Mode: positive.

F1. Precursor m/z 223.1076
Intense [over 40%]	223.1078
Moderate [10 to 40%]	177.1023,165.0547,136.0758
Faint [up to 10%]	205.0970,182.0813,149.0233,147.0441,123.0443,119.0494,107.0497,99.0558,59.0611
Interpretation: Likely formula C11H14N2O3 ([M+H]+, ion C11H15N2O3+). RT = 4.2 min.
Annotated peaks: 223.1078 C11H15N2O3+ (precursor); 182.0813 C9H12NO3+ loss of C2H3N; 177.1023 C10H13N2O+ loss of CH2O2; 165.0547 C9H9O3+ loss of C2H6N2; 147.0441 C9H7O2+ loss of C2H8N2O; 136.0758 C8H10NO+ loss of C3H5NO2; 123.0443 C7H7O2+; 119.0494 C8H7O+; 99.0558 C4H7N2O+; 59.0611 C2H7N2+
Candidates for C11H14N2O3 [M+H]+, with the chance of each: CC(=N)NC(Cc1ccc(O)cc1)C(=O)O (in silico) (0.11); none of these (0.89)

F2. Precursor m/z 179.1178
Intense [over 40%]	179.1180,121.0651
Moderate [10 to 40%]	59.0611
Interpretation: The ion is C10H15N2O+. RT = 4.2 min.
Annotated peaks: 179.1180 C10H15N2O+ (precursor); 121.0651 C8H9O+ loss of C2H6N2; 59.0611 C2H7N2+

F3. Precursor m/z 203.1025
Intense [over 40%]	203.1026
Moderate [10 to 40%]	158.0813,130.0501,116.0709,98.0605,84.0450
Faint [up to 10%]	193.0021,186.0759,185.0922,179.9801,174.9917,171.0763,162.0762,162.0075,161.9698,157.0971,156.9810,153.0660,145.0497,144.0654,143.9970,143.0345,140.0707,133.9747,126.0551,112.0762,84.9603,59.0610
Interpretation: The ion is C8H15N2O4+. RT = 4.2 min.
Annotated peaks: 203.1026 C8H15N2O4+ (precursor); 185.0922 C8H13N2O3+ loss of H2O; 171.0763 C7H11N2O3+ loss of CH4O; 162.0762 C6H12NO4+ loss of C2H3N; 158.0813 C7H12NO3+ loss of CH3NO; 157.0971 C7H13N2O2+ loss of CH2O2; 153.0660 C7H9N2O2+ loss of CH6O2; 145.0497 C6H9O4+ loss of C2H6N2; 144.0654 C6H10NO3+ loss of C2H5NO; 140.0707 C7H10NO2+ loss of CH5NO2; 130.0501 C5H8NO3+ loss of C3H7NO; 126.0551 C6H8NO2+ loss of C2H7NO2; 116.0709 C5H10NO2+ loss of C3H5NO2; 98.0605 C5H8NO+; 84.0450 C4H6NO+

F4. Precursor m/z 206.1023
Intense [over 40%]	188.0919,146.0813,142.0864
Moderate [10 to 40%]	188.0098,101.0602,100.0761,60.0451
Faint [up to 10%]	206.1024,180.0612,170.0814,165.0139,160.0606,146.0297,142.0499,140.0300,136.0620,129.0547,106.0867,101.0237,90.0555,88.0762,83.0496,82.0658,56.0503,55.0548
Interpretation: Level 3: related to the [M+H]+ ion of Alaremycin 2, CC(=O)NC(C)C(=O)CCC(=O)O, with +H2O (+18.0106 Da). Ion formula C8H16NO5+. The formula is firmer than the structure. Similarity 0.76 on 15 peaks. RT = 4.2 min.
Annotated peaks: 206.1024 C8H16NO5+ (precursor); 188.0919 C8H14NO4+ loss of H2O; 170.0814 C8H12NO3+ loss of 2 H2O; 146.0813 C6H12NO3+ loss of C2H4O2; 142.0864 C7H12NO2+ loss of CH2O2 + H2O; 129.0547 C6H9O3+ loss of C2H7NO2; 101.0602 C5H9O2+; 100.0761 C5H10NO+; 90.0555 C3H8NO2+; 83.0496 C5H7O+; 82.0658 C5H8N+; 60.0451 C2H6NO+; 56.0503 C3H6N+; 55.0548 C4H7+

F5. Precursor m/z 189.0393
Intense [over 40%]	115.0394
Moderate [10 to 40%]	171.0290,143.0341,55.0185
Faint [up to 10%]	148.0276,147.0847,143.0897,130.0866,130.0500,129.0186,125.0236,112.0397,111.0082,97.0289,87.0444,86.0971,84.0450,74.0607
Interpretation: The ion is C7H9O6+. RT = 4.2 min.
Annotated peaks: 171.0290 C7H7O5+ loss of H2O; 143.0341 C6H7O4+ loss of CH2O2; 125.0236 C6H5O3+ loss of CH2O2 + H2O; 115.0394 C5H7O3+ loss of C2H2O3; 97.0289 C5H5O2+ loss of C2H4O4; 55.0185 C3H3O+

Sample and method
Source: Gossypium
Acquired on: Q Exactive
Preparation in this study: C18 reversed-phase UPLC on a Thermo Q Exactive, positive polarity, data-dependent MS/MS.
Sample metadata: material: cotton leaves; method: C18 reversed phase UPLC, positive mode, Q Exactive
Study: Massive Cotton pos gutcontent faeces
MassIVE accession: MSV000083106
